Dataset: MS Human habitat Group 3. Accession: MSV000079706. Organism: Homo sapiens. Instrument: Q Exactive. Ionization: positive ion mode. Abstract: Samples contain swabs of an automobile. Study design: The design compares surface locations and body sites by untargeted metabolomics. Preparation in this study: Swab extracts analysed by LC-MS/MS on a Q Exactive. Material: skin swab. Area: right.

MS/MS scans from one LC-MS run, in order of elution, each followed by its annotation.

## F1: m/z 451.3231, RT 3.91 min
79.0548 348 C6H7+
81.0705 741 C6H9+
83.0497 533
87.0446 268
91.0547 297 C7H7+
93.0703 714 C7H9+
95.0496 302 C6H7O+
95.0860 751 C7H11+
105.0702 725 C8H9+
107.0859 999 C8H11+
109.0664 349
109.1015 695 C8H13+
119.0857 851 C9H11+
121.1014 466 C9H13+
123.0806 313
125.0962 357
131.0873 446
133.1012 604
135.0805 388 C9H11O+
135.1186 343
137.0961 266
143.0856 329 C11H11+
145.1031 624
147.1168 795 C11H15+
149.0961 929 C10H13O+
157.1012 505 C12H13+
159.1190 515
161.0960 306 C11H13O+
163.1117 329 C11H15O+
171.1167 365 C13H15+
173.1349 380
183.1195 285
185.1353 266
199.1481 307 C15H19+
201.1276 327
433.3106 275 C30H41O2+ loss of H2O
Result: Level 3: related to the [M+H-H2O]+ ion of enoxolone, CC1(C(=O)O)CCC2(C)CCC3(C)C(=CC(=O)C4C5(C)CCC(O)C(C)(C)C5CCC43C)C2C1, with -H2 (-2.0157 Da). That gives C30H43O3+. The link is tentative.

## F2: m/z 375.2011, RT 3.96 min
81.0705 32
83.0497 112 C5H7O+
83.0861 626 C6H11+
84.0894 40
95.0860 23
101.0601 570 C5H9O2+
101.0965 101 C6H13O+
102.0634 39
107.0858 23
111.0443 999 C6H7O2+
112.0477 70
127.0754 26
129.0547 971 C6H9O3+
130.0580 72
140.0706 29
141.0910 132 C8H13O2+
147.0651 530 C6H11O4+
147.1165 20
148.0684 40
193.1223 59 C12H17O2+
204.0864 50
211.1327 513 C12H19O3+
212.1361 88
229.1433 579 C12H21O4+
230.1466 100
247.1535 26
339.1800 64 C18H27O6+ loss of 2 H2O
357.1910 41 C18H29O7+ loss of H2O
Result: Best ion formula, uncertain: C18H31O8+. Estimated probability 0.82.

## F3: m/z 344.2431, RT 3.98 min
76.0400 999 C2H6NO2+
79.0549 214 C6H7+
81.0705 615 C6H9+
83.0861 258 C6H11+
93.0704 420 C7H9+
95.0860 883 C7H11+
97.0652 170 C6H9O+
99.0445 238 C5H7O2+
105.0703 262 C8H9+
107.0859 425 C8H11+
109.1015 679 C8H13+
111.0808 189 C7H11O+
113.0964 174 C7H13O+
119.0858 263 C9H11+
121.1014 412 C9H13+
123.0806 188 C8H11O+
123.1170 254 C9H15+
128.0723 205
131.0857 233 C10H11+
133.1012 316
135.1186 359
145.1012 265 C11H13+
147.1168 236 C11H15+
149.0981 211
149.1325 198 C11H17+
156.0676 259
159.1168 220 C12H15+
174.0761 584 C7H12NO4+
215.1796 303 C16H23+
233.1898 327 C16H25O+
251.2004 888 C16H27O2+ loss of C2H7NO3
252.2038 191
280.2267 224 C17H30NO2+ loss of CH2O2 + H2O
308.2218 352 C18H30NO3+ loss of 2 H2O
326.2323 559 C18H32NO4+ loss of H2O
327.2402 225
Result: Ion C18H34NO5+, likely [M+H]+ of C18H33NO5; structure open. Class: Carboxylic acids and derivatives. Estimated probability 0.97.
Chance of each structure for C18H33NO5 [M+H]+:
  O=C(O)CNC(=O)CCCCCCCCC(=O)CCCCCCO (in silico) 0.09
  16-(carboxymethylamino)-16-oxohexadecanoic acid, O=C(O)CCCCCCCCCCCCCCC(=O)NCC(=O)O (in silico) 0.03
  not listed 0.88

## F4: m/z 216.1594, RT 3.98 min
76.0400 999 C2H6NO2+
77.0441 23
79.0549 32 C6H7+
81.0705 215 C6H9+
83.0861 58 C6H11+
93.0703 42 C7H9+
95.0861 30 C7H11+
97.1016 158 C7H13+
105.0702 22 C8H9+
107.0859 86 C8H11+
119.0872 20
123.1170 104 C9H15+ loss of C2H7NO3
125.0962 194 C8H13O+ loss of C3H9NO2
131.0873 21
135.0804 52 C9H11O+ loss of C2H11NO2
141.1273 338 C9H17O+ loss of C2H5NO2
142.1327 33
143.0723 23
153.0910 44
157.1013 53
159.1167 32
171.1192 23
Result: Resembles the [M+H]+ spectrum of Capryloylglycine (CCCCCCCC(=O)NCC(=O)O, m/z 202.1438); the precursor differs by +CH2. Ion C11H22NO3+, neutral C11H21NO3. Probably one more CH2 (methylated form or homolog); the site is not known. Treat the relationship as a lead only.

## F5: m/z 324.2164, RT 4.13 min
76.0399 640 C2H6NO2+
79.0548 326 C6H7+
81.0704 815 C6H9+
83.0861 270 C6H11+
91.0557 259
93.0704 548 C7H9+
95.0497 327 C6H7O+
95.0860 999 C7H11+
97.0652 304 C6H9O+
97.1016 297 C7H13+
105.0703 351 C8H9+
107.0859 630 C8H11+
109.0651 266 C7H9O+
109.1015 707 C8H13+
119.0857 489 C9H11+
121.1013 584 C9H13+
123.0807 466 C8H11O+
125.0962 481 C8H13O+
131.0873 339
133.1013 403
135.0821 276
135.1186 407
137.0962 283 C9H13O+
145.1031 371
147.1168 329 C11H15+
149.0961 312 C10H13O+
153.0910 313 C9H13O2+
159.1167 280 C12H15+
182.1177 283 C10H16NO2+
189.1120 585 C9H17O4+
247.1695 257 C16H23O2+ loss of C2H7NO2
249.1846 653 C16H25O2+ loss of C2H5NO2
251.2005 416 C16H27O2+ loss of C2H3NO2
265.1842 839
289.1792 634 C18H25O3+ loss of H2O + NH3
307.1981 257
Result: Ion formula C18H30NO4+; adduct and structure open. Estimated probability 0.92.

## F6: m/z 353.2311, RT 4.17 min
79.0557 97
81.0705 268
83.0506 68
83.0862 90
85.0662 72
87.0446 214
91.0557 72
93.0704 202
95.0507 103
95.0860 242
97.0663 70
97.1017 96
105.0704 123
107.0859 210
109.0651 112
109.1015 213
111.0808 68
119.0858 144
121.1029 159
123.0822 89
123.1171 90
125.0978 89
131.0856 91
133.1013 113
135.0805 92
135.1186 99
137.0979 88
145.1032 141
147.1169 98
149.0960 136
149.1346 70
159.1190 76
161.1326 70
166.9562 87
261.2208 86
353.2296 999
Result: Unknown.

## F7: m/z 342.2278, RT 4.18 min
76.0400 505 C2H6NO2+
81.0705 596 C6H9+
83.0870 224
93.0704 474 C7H9+
95.0860 999 C7H11+
97.0662 206
97.1016 330 C7H13+
105.0715 240
107.0859 452 C8H11+
109.1015 724 C8H13+
111.0820 203
119.0872 386
121.1014 388 C9H13+
123.0807 289 C8H11O+
125.0963 516 C8H13O+
131.0856 235 C10H11+
133.1013 299
135.0806 199 C9H11O+
135.1187 261
137.0961 333 C9H13O+
145.1032 298
147.1169 232 C11H15+
149.0982 255
155.1088 398
175.1507 253
182.1177 258 C10H16NO2+
189.1121 661 C9H17O4+
193.1587 228 C13H21O+
228.1230 223 C11H18NO4+
238.2164 475 C15H28NO+
249.1848 447 C16H25O2+ loss of C2H7NO3
251.2007 314 C16H27O2+ loss of C2H5NO3
279.2004 211
324.2169 229 C18H30NO4+ loss of H2O
325.2177 254
326.2328 332
Result: Best ion formula, uncertain: C18H32NO5+. Estimated probability 0.74.

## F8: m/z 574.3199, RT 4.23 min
79.0548 73 C6H7+
81.0704 111 C6H9+
83.0861 212 C6H11+
87.0445 104 C4H7O2+
89.0603 153 C4H9O2+
93.0704 98 C7H9+
95.0860 95 C7H11+
97.1016 179 C7H13+
107.0859 186 C8H11+
109.1016 77 C8H13+
111.0807 179 C7H11O+
123.0821 76
125.0963 357 C8H13O+
131.0704 185 C6H11O3+
133.0859 113
135.0805 172 C9H11O+
139.0753 213 C8H11O2+
142.1227 82 C8H16NO+
143.0703 76 C7H11O3+
153.0910 160 C9H13O2+
156.1018 271 C8H14NO2+
170.1175 999 C9H16NO2+
171.1230 119
174.1124 149 C8H16NO3+
175.0988 152 C11H13NO+•
189.1121 230 C9H17O4+
199.0964 148 C10H15O4+
213.1153 390 C14H15NO+•
227.1275 408 C12H19O4+
369.1896 82
386.2170 180 C19H32NO7+
387.2111 105
400.2329 210 C20H34NO7+
401.2334 72
414.2486 98 C21H36NO7+
538.3007 120 C28H44NO9+ loss of 2 H2O
Result: Ion C28H48NO11+, likely [M+H]+ of C28H47NO11; structure open. Estimated probability 0.90.

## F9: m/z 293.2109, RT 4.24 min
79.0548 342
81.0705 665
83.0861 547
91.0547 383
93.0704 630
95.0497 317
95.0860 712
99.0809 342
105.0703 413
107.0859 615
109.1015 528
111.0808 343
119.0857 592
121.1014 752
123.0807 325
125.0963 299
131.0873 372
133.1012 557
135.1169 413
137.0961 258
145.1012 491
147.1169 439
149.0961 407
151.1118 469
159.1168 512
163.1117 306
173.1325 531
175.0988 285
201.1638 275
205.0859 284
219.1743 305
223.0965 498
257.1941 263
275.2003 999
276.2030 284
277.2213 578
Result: Unknown.

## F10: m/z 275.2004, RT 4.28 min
79.0548 167 C6H7+
81.0705 290 C6H9+
83.0497 111 C5H7O+
83.0861 132 C6H11+
91.0557 199
93.0704 362 C7H9+
95.0860 284 C7H11+
97.0652 91 C6H9O+
105.0703 327 C8H9+
107.0859 284 C8H11+
109.0653 91 C7H9O+
109.1015 209 C8H13+
111.0807 99 C7H11O+
119.0858 326 C9H11+
120.0657 147
121.0666 94
121.1014 254 C9H13+
131.0856 204 C10H11+
133.1012 346
135.0806 115 C9H11O+
135.1169 282 C10H15+
137.0963 92 C9H13O+
145.1011 297 C11H13+
147.1168 394 C11H15+
149.0962 130 C10H13O+
149.1325 119 C11H17+
157.1011 113 C12H13+
159.1169 254 C12H15+
161.1324 192 C12H17+
163.1118 119 C11H15O+
171.1168 123 C13H15+
173.1324 400 C13H17+
175.1120 95 C12H15O+
239.1800 96 C18H23+ loss of 2 H2O
257.1894 136 C18H25O+ loss of H2O
275.2004 999 C18H27O2+ precursor
Result: Ion formula C18H27O2+; adduct and structure open. Class: Fatty Acyls. Estimated probability 1.00. May be an in-source fragment of F9.

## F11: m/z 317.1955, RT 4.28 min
79.0548 33
81.0704 91 C6H9+
83.0497 171 C5H7O+
83.0860 51 C6H11+
85.0289 64 C4H5O2+
91.0547 84 C7H7+
93.0703 99 C7H9+
95.0859 120 C7H11+
97.0652 111 C6H9O+
101.0601 784 C5H9O2+
102.0634 43
107.0858 126 C8H11+
109.1014 62 C8H13+
111.0443 999 C6H7O2+
111.0804 49 C7H11O+
111.1169 32
112.0476 71
115.0756 23
119.0855 20
121.1012 26
129.0547 737 C6H9O3+
130.0580 63
135.1168 434 C10H15+
136.1200 63
147.0651 484 C6H11O4+
148.0682 45
149.0962 27
153.1273 626 C10H17O+
154.1306 90
171.1378 392 C10H19O2+
172.1412 57
226.2161 56
271.2053 26
281.1744 161 C16H25O4+ loss of 2 H2O
282.1785 35
299.1846 75 C16H27O5+ loss of H2O
Result: Ion C16H29O6+, likely [M+H]+ of C16H28O6; structure open. Estimated probability 0.97.

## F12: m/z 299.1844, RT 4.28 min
76.0399 29
79.0548 50 C6H7+
81.0705 124 C6H9+
83.0497 229 C5H7O+
83.0861 82 C6H11+
85.0654 31
93.0703 133 C7H9+
95.0860 136 C7H11+
97.0652 135 C6H9O+
101.0601 883 C5H9O2+
102.0634 56
107.0859 149 C8H11+
109.1015 107 C8H13+
111.0443 999 C6H7O2+
111.0806 67 C7H11O+
111.1170 42 C8H15+
112.0476 74
121.1013 47 C9H13+
123.1170 31
129.0547 583 C6H9O3+
130.0581 44
133.1009 32
135.1168 442 C10H15+
136.1202 62
137.1324 60 C10H17+
147.0651 276 C6H11O4+
153.1273 430 C10H17O+
154.1309 63
171.1378 107 C10H19O2+
225.1599 43
226.2163 529
237.1844 29
243.1956 43 C14H27O3+ loss of C2O2
281.1746 52 C16H25O4+ loss of H2O
284.2220 97
299.1829 34 C16H27O5+ precursor
Result: Ion formula C16H27O5+; adduct and structure open. Estimated probability 1.00.
